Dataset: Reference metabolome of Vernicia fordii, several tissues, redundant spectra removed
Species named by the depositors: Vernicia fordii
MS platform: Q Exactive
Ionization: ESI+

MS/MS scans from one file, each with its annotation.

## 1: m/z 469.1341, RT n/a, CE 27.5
85.029:5[C4H5O2+] 123.044:3[C7H7O2+] 139.039:100[C7H7O3+] 151.039:6[C8H7O3+] 153.018:3 163.039:8[C9H7O3+] 169.049:3[C8H9O4+] 181.050:5[C9H9O4+] 289.070:8[C15H13O6+] 307.081:5[C15H15O7+]
Result: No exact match. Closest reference: Catechin 3-O-glucose, OCC1OC(OC2Cc3c(O)cc(O)cc3OC2c2ccc(O)c(O)c2)C(O)C(O)C1O ([M+H]+ 453.1391), shifted by +15.9949 (+O). So [M+H]+ of C21H24O12. Likely change: an extra oxygen (hydroxylated or oxidized form). The link is tentative.

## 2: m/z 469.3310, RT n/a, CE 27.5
81.070:11[C6H9+] 95.086:18[C7H11+] 107.086:13[C8H11+] 109.101:11[C8H13+] 119.086:16[C9H11+] 121.101:25[C9H13+] 217.195:14[C16H25+] 247.134:10[C15H19O3+] 451.321:100[C30H43O3+ (H2O lost)] 469.331:74[precursor]
Result: C30H45O4+; most likely C30H44O4 as [M+H]+. No structure assigned. Likely class: Prenol lipids. (p = 0.77)

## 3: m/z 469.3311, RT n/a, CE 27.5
95.086:6[C7H11+] 119.086:8[C9H11+] 121.101:7[C9H13+] 133.101:6[C10H13+] 215.143:7[C15H19O+] 229.159:16[C16H21O+] 233.153:7[C15H21O2+] 433.310:9[C30H41O2+ (2 H2O lost)] 451.321:29[C30H43O3+ (H2O lost)] 469.331:100[precursor]
Result: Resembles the [M+H]+ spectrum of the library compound (CC(=CCCC(CO)C1CCC2(C)C3=C(CCC12C)C1(C)CCC(=O)C(C)(C)C1CC3)C(=O)O, m/z 471.3469); the precursor differs by -H2. That gives C30H44O4 ([M+H]+). Treat the relationship as a lead only.

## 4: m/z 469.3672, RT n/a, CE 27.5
95.086:34[C7H11+] 107.086:34[C8H11+] 119.086:25[C9H11+] 121.101:32[C9H13+] 133.101:29[C10H13+] 177.164:27[C13H21+] 189.164:28[C14H21+] 203.180:99[C15H23+] 205.159:50[C14H21O+] 409.346:100[C29H45O+ (C2H4O2 lost)]
Result: C31H49O3+; most likely C31H48O3 as [M+H]+. No structure assigned. (p = 0.95).
Chance of each structure for C31H48O3 [M+H]+: COC(=O)C12CCC(C)(C)CC1=C1CCC3C4(C)CCC(=O)C(C)(C)C4CCC3(C)C1(C)CC2 (30%); Ursonic acid methyl ester, COC(=O)C12CCC(C)C(C)C1C1=CCC3C4(C)CCC(=O)C(C)(C)C4CCC3(C)C1(C)CC2 (15%); methyl betulonate, C=C(C)C1CCC2(C(=O)OC)CCC3(C)C(CCC4C5(C)CCC(=O)C(C)(C)C5CCC43C)C12 (9%); none of these (46%)

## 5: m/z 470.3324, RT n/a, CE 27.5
57.071:7[C4H9+] 71.086:7[C5H11+] 81.070:6[C6H9+] 85.029:12[C4H5O2+] 89.060:51[C4H9O2+] 133.086:9[C6H13O3+] 151.096:100[C6H15O4+] 285.100:6 291.253:19[C16H35O4+] 349.169:5
Result: C22H48NO9+; most likely C22H44O9 as [M+NH4]+. No structure assigned. (p = 0.99).
Chance of each structure for C22H44O9 [M+NH4]+: CCCCCCCCCCOCCOCCOCCOC1OC(CO)C(O)C(O)C1O (in silico) (18%); none of these (82%)

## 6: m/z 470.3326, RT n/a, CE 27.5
57.071:24[C4H9+] 71.086:20[C5H11+] 85.029:18[C4H5O2+] 85.102:19[C6H13+] 89.060:83[C4H9O2+] 97.029:7[C5H5O2+] 107.071:7[C4H11O3+] 133.086:20[C6H13O3+] 151.097:73[C6H15O4+] 291.253:100[C16H35O4+]
Result: C22H48NO9+; most likely C22H44O9 as [M+NH4]+. No structure assigned. (p = 0.99).
Chance of each structure for C22H44O9 [M+NH4]+: CCCCCCCCCCOCCOCCOCCOC1OC(CO)C(O)C(O)C1O (in silico) (18%); none of these (82%)

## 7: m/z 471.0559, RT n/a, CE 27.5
79.018:6[C5H3O+] 125.023:4 143.034:8[C6H7O4+] 153.018:100[C7H5O4+] 245.044:3 273.039:2 319.045:46[C15H11O8+] 471.055:10[precursor]
Result: Composition C22H15O12+; not identified further. (p = 1.00)

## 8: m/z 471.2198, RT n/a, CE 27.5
81.071:3[C6H9+] 123.044:9[C7H7O2+] 139.039:2[C7H7O3+] 153.018:5[C7H5O4+] 167.034:10[C8H7O4+] 179.034:4[C9H7O4+] 203.054:3[C6H12NaO6+] 275.074:3[C9H16NaO8+] 335.095:44[C11H20NaO10+] 471.218:100[precursor]
Result: C21H36NaO10+; most likely C21H36O10 as [M+Na]+. No structure assigned. (p = 0.98).
Chance of each structure for C21H36O10 [M+Na]+: Acuminoside, CC(C)=CCCC(C)=CCOC1OC(COC2OCC(O)(CO)C2O)C(O)C(O)C1O (9%); CC(C)=CCCC(C)=CCOC1OC(COC2OC(CO)C(O)C2O)C(O)C(O)C1O (8%); CC1(C)C2CCC1(C)C(OC1OC(COC3OCC(O)(CO)C3O)C(O)C(O)C1O)C2 (3%); none of these (80%)

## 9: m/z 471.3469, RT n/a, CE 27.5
81.070:10[C6H9+] 95.086:18[C7H11+] 109.102:10[C8H13+] 119.086:10[C9H11+] 121.101:12[C9H13+] 135.080:22[C9H11O+] 253.159:9[C18H21O+] 435.326:100[C30H43O2+ (2 H2O lost)] 453.337:20[C30H45O3+ (H2O lost)] 471.349:9[precursor]
Result: Composition C30H47O4+; not identified further. (p = 1.00)

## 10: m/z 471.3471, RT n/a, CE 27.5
81.071:19[C6H9+] 145.101:30[C11H13+] 187.148:33[C14H19+] 229.159:100[C16H21O+] 231.174:22[C16H23O+] 233.154:29[C15H21O2+] 247.169:33[C16H23O2+] 435.326:20[C30H43O2+ (2 H2O lost)] 453.337:65[C30H45O3+ (H2O lost)] 471.348:87[precursor]
Result: C30H47O4+; most likely C30H46O4 as [M+H]+. No structure assigned. (p = 0.74)

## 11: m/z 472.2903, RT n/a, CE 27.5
67.055:52[C5H7+] 79.055:59[C6H7+] 91.055:75[C7H7+] 93.070:100[C7H9+] 95.086:51[C7H11+] 105.070:74[C8H9+] 119.086:66[C9H11+] 133.101:80[C10H13+] 135.117:66[C10H15+] 275.201:73[C18H27O2+]
Result: Best ion formula, uncertain: C24H42NO8+. (p = 0.62)

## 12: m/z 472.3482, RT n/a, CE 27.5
69.071:100[C5H9+] 89.060:90[C4H9O2+] 95.086:14[C7H11+] 99.044:19[C5H7O2+] 111.117:33[C8H15+] 133.086:58[C6H13O3+] 155.107:17[C9H15O2+] 177.112:24[C8H17O4+] 327.201:21[C14H31O8+] 437.311:58[C22H45O8+ (H2O + NH3 lost)]
Result: C22H50NO9+; most likely C22H46O9 as [M+NH4]+. No structure assigned. (p = 0.97).
Chance of each structure for C22H46O9 [M+NH4]+: CCCCCCC(O)COCCOCCOCCOCCOCCOCCOCCO (26%); none of these (74%)

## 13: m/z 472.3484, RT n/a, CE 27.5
69.071:100[C5H9+] 81.070:12[C6H9+] 89.060:84[C4H9O2+] 111.117:35[C8H15+] 133.086:56[C6H13O3+] 153.018:20[C7H5O4+] 177.055:21[C10H9O3+] 177.112:19[C8H17O4+] 327.201:27[C14H31O8+] 437.311:48[C22H45O8+ (H2O + NH3 lost)]
Result: C22H50NO9+; most likely C22H46O9 as [M+NH4]+. No structure assigned. (p = 0.97).
Chance of each structure for C22H46O9 [M+NH4]+: CCCCCCC(O)COCCOCCOCCOCCOCCOCCOCCO (26%); none of these (74%)

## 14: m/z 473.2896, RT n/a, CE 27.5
67.055:47[C5H7+] 79.055:59[C6H7+] 81.034:86[C5H5O+] 81.071:38[C6H9+] 91.055:56[C7H7+] 93.070:46[C7H9+] 95.050:36[C6H7O+] 105.070:41[C8H9+] 147.117:30[C11H15+] 473.290:100[precursor]
Result: Composition C28H41O6+; not identified further. (p = 0.98)

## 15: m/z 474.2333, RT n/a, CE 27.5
55.055:3 57.071:3 85.029:2 121.029:2 149.023:100[C8H5O3+] 167.034:2 205.086:23[C12H13O3+] 277.143:9[C16H21O4+]
Result: C22H36NO10+; most likely C22H32O10 as [M+NH4]+. No structure assigned. (p = 0.99)

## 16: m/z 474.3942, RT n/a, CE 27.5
69.071:26[C5H9+] 95.086:60[C7H11+] 107.086:39[C8H11+] 109.102:43[C8H13+] 119.086:33[C9H11+] 121.101:40[C9H13+] 203.179:46[C15H23+] 421.347:56[C30H45O+ (2 H2O + NH3 lost)] 439.358:62[C30H47O2+ (H2O + NH3 lost)] 457.369:100[C30H49O3+ (NH3 lost)]
Result: Level 4: C30H48O3 | [M+NH4]+.

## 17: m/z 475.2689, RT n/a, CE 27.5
55.055:23[C4H7+] 67.055:27[C5H7+] 79.055:23[C6H7+] 81.070:23[C6H9+] 91.055:20[C7H7+] 161.060:21[C10H9O2+] 383.221:65[C24H31O4+ (C3H8O3 lost)] 401.232:25[C24H33O5+ (C3H6O2 lost)] 457.258:50[C27H37O6+ (H2O lost)] 475.268:100[precursor]
Result: Composition C27H39O7+; not identified further. (p = 0.97)

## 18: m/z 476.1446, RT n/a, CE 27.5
69.034:8[C4H5O+] 85.029:6[C4H5O2+] 97.029:100[C5H5O2+] 136.062:84[C5H6N5+] 153.018:7[C7H5O4+] 161.027:7[C6H9O3S+] 164.057:5[C6H6N5O+] 237.029:6[C5H9N4O5S+] 314.092:17[C11H16N5O4S+] 476.145:26[precursor]
Result: C17H26N5O9S+; most likely C17H25N5O9S as [M+H]+. No structure assigned. (p = 0.94).
Chance of each structure for C17H25N5O9S [M+H]+: C[S+]([O-])CC1OC(n2cnc3c(N)ncnc32)C(OC2OC(CO)C(O)C(O)C2O)C1O (in silico) (11%); none of these (89%)

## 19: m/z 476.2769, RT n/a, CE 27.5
55.055:6[C4H7+] 57.034:7[C3H5O+] 67.055:26[C5H7+] 69.071:7[C5H9+] 79.055:14[C6H7+] 81.071:22[C6H9+] 93.070:16[C7H9+] 95.086:19[C7H11+] 109.101:7[C8H13+] 335.258:100[C21H35O3+]
Result: lysophosphatidylethanolamine; LPE 18:3; C23H42NO7P; [M+H]+. Double-bond position and branching are not determined.

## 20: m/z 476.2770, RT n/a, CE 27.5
62.061:34[C2H8NO+] 67.055:23[C5H7+] 79.055:16[C6H7+] 81.071:22[C6H9+] 91.055:9[C7H7+] 93.070:17[C7H9+] 95.086:17[C7H11+] 98.985:9[H4O4P+] 304.263:10[C20H34NO+] 335.258:100[C21H35O3+]
Result: [M+H]+ of LPE 18:3, C23H42NO7P (rule-based lipid annotation).

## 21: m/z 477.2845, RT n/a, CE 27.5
55.055:42[C4H7+] 67.055:44[C5H7+] 79.055:50[C6H7+] 81.034:42[C5H5O+] 81.071:40[C6H9+] 91.055:39[C7H7+] 267.159:39[C15H23O4+] 385.237:52[C24H33O4+ (C3H8O3 lost)] 459.274:100[C27H39O6+ (H2O lost)] 477.285:75[precursor]
Result: Composition C27H41O7+; not identified further. (p = 0.95)

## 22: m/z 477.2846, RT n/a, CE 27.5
55.055:55[C4H7+] 67.055:58[C5H7+] 79.055:68[C6H7+] 81.034:64[C5H5O+] 81.070:58[C6H9+] 91.055:59[C7H7+] 97.102:43[C7H13+] 385.237:79[C24H33O4+ (C3H8O3 lost)] 459.274:100[C27H39O6+ (H2O lost)] 477.285:93[precursor]
Result: Composition C27H41O7+; not identified further. (p = 0.95)

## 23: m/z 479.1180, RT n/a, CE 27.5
69.034:4[C4H5O+] 85.029:11[C4H5O2+] 97.029:3[C5H5O2+] 153.018:8[C7H5O4+] 229.050:3[C13H9O4+] 274.047:4 285.039:4[C15H9O6+] 302.042:12[C15H10O7+•] 317.065:100[C16H13O7+] 333.060:7
Result: Isorhamnetin-3-O-glucoside, C22H22O12, [M+H]+, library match (level 2). SMILES COc1cc(-c2oc3cc(O)cc(O)c3c(=O)c2OC2OC(CO)C(O)C(O)C2O)ccc1O Isomers are not excluded.

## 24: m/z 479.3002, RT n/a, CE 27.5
67.055:58[C5H7+] 79.055:45[C6H7+] 81.034:36[C5H5O+] 81.071:67[C6H9+] 91.055:42[C7H7+] 93.070:53[C7H9+] 137.060:30[C8H9O2+] 193.122:38[C12H17O2+] 211.133:46[C12H19O3+] 479.300:100[precursor]
Result: Composition C27H43O7+; not identified further. (p = 0.93)

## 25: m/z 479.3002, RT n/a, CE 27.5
67.055:58[C5H7+] 79.055:45[C6H7+] 81.034:36[C5H5O+] 81.071:67[C6H9+] 91.055:42[C7H7+] 93.070:53[C7H9+] 137.060:30[C8H9O2+] 193.122:38[C12H17O2+] 211.133:46[C12H19O3+] 479.300:100[precursor]
Result: Composition C27H43O7+; not identified further. (p = 0.93)

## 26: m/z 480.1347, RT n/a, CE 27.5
81.034:8[C5H5O+] 97.029:5[C5H5O2+] 109.029:5[C6H5O2+] 125.023:4 127.039:8[C6H7O3+] 143.034:5[C6H7O4+] 153.018:100[C7H5O4+] 171.029:16[C7H7O5+] 297.060:11[C13H13O8+] 315.071:18[C13H15O9+]
Result: Composition C18H26NO14+; not identified further. (p = 0.97)

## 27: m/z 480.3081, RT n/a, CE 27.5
55.055:8[C4H7+] 62.061:23[C2H8NO+] 67.055:11[C5H7+] 69.071:18[C5H9+] 81.071:13[C6H9+] 83.086:12[C6H11+] 95.086:12[C7H11+] 97.102:7[C7H13+] 308.295:27[C20H38NO+] 339.289:100[C21H39O3+]
Result: Level 3: LPE 18:1 | C23H46NO7P | [M+H]+. Double-bond position and branching are not determined.

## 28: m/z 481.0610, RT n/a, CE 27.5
69.034:15[C4H5O+] 81.034:72[C5H5O+] 109.029:32[C6H5O2+] 217.013:15 235.024:25[C11H7O6+] 245.008:13 273.003:11 337.019:25[C14H9O10+] 463.050:14[C20H15O13+ (H2O lost)] 481.061:100[precursor]
Result: Composition C20H17O14+; not identified further. (p = 0.96)

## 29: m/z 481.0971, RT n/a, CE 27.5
71.050:17 85.029:17 153.018:25[C7H5O4+] 169.013:4[C7H5O5+] 177.055:4[C10H9O3+] 261.039:5[C13H9O6+] 289.034:15[C14H9O7+] 317.029:16[C15H9O8+] 319.045:7 335.039:100[C15H11O9+]
Result: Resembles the [M+H]+ spectrum of Quercetin-7-O-rhamnoside (CC1OC(Oc2cc(O)c3c(=O)c(O)c(-c4ccc(O)c(O)c4)oc3c2)C(O)C(O)C1O, m/z 449.1078); the precursor differs by +O2. Likely C21H20O13, observed as [M+H]+. The scaffold is a hypothesis.

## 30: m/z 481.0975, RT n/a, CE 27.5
69.034:3[C4H5O+] 85.029:10[C4H5O2+] 97.029:4[C5H5O2+] 111.008:2[C5H3O3+] 153.018:9[C7H5O4+] 165.018:3[C8H5O4+] 217.049:3[C12H9O4+] 245.044:5[C13H9O5+] 273.039:4[C14H9O6+] 319.045:100[C15H11O8+]
Result: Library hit: Myricetin-3-O-galactoside; C21H20O13; [M+H]+; O=c1c(OC2OC(CO)C(O)C(O)C2O)c(-c2cc(O)c(O)c(O)c2)oc2cc(O)cc(O)c12. A positional isomer or stereoisomer could give the same spectrum.

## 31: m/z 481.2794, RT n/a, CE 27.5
67.055:73[C5H7+] 81.070:75[C6H9+] 83.050:98[C5H7O+] 91.055:70[C7H7+] 105.070:72[C8H9+] 107.086:56[C8H11+] 109.101:90[C8H13+] 133.101:92[C10H13+] 253.143:100[C14H21O4+] 481.279:96[precursor]
Result: Composition C26H41O8+; not identified further. (p = 0.92)

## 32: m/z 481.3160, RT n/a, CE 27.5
67.055:73[C5H7+] 79.055:53[C6H7+] 81.070:94[C6H9+] 91.055:49[C7H7+] 93.070:54[C7H9+] 95.086:65[C7H11+] 105.070:44[C8H9+] 119.086:47[C9H11+] 463.305:100[C27H43O6+ (H2O lost)] 481.317:67[precursor]
Result: Composition C27H45O7+; not identified further. (p = 0.99)

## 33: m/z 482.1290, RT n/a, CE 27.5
123.044:100[C7H7O2+] 153.018:20[C7H5O4+] 165.018:21[C8H5O4+] 183.029:29[C8H7O5+] 223.023:15[C10H7O6+] 233.044:18[C12H9O5+] 277.034:14[C13H9O7+] 297.060:18[C13H13O8+] 313.055:80[C13H13O9+] 447.092:17[C21H19O11+ (H2O + NH3 lost)]
Result: C21H24NO12+; most likely C21H20O12 as [M+NH4]+. No structure assigned. Likely class: Flavonoids. (p = 0.91)

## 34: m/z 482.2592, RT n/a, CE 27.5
69.034:44[C4H5O+] 81.071:16[C6H9+] 85.029:40[C4H5O2+] 87.045:28[C4H7O2+] 93.070:18[C7H9+] 97.029:39[C5H5O2+] 115.039:47[C5H7O3+] 133.050:47[C5H9O4+] 135.117:25[C10H15+] 153.127:100[C10H17O+]
Result: C21H40NO11+; most likely C21H36O11 as [M+NH4]+. No structure assigned. (p = 0.96)

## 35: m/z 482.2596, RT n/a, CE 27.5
81.034:24[C5H5O+] 81.071:9[C6H9+] 85.029:14[C4H5O2+] 91.055:10[C7H7+] 95.050:12[C6H7O+] 153.018:27[C7H5O4+] 153.127:12[C10H17O+] 193.122:23[C12H17O2+] 211.133:23[C12H19O3+] 285.169:100[C15H25O5+]
Result: C21H40NO11+; most likely C21H36O11 as [M+NH4]+. No structure assigned. (p = 0.95)

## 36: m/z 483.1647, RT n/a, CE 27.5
123.044:58[C7H7O2+] 135.044:8[C8H7O2+] 139.039:9[C7H7O3+] 147.044:18[C9H7O2+] 151.039:51[C8H7O3+] 161.060:17[C10H9O2+] 165.055:10[C9H9O3+] 193.050:11[C10H9O4+] 193.086:13[C11H13O3+] 303.086:100[C16H15O6+]
Result: Composition C26H27O9+; not identified further. Likely class: Flavonoids. (p = 0.98)

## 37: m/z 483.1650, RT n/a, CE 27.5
123.044:56[C7H7O2+] 147.044:18[C9H7O2+] 151.039:53[C8H7O3+] 161.060:19[C10H9O2+] 167.070:18[C9H11O3+] 181.086:23[C10H13O3+] 193.050:12[C10H9O4+] 193.086:24[C11H13O3+] 303.086:100[C16H15O6+] 331.117:48[C18H19O6+]
Result: Composition C26H27O9+; not identified further. (p = 0.98)

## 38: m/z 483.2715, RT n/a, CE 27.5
55.055:18[C4H7+] 57.034:7[C3H5O+] 57.071:8[C4H9+] 69.071:22[C5H9+] 71.086:6[C5H11+] 83.086:18[C6H11+] 97.102:12[C7H13+] 98.985:7[H4O4P+] 155.010:5[C3H8O5P+] 311.258:100[C19H35O3+]
Result: C22H44O9P+; most likely C22H43O9P as [M+H]+. No structure assigned. Likely class: Glycerophospholipids. (p = 0.98)
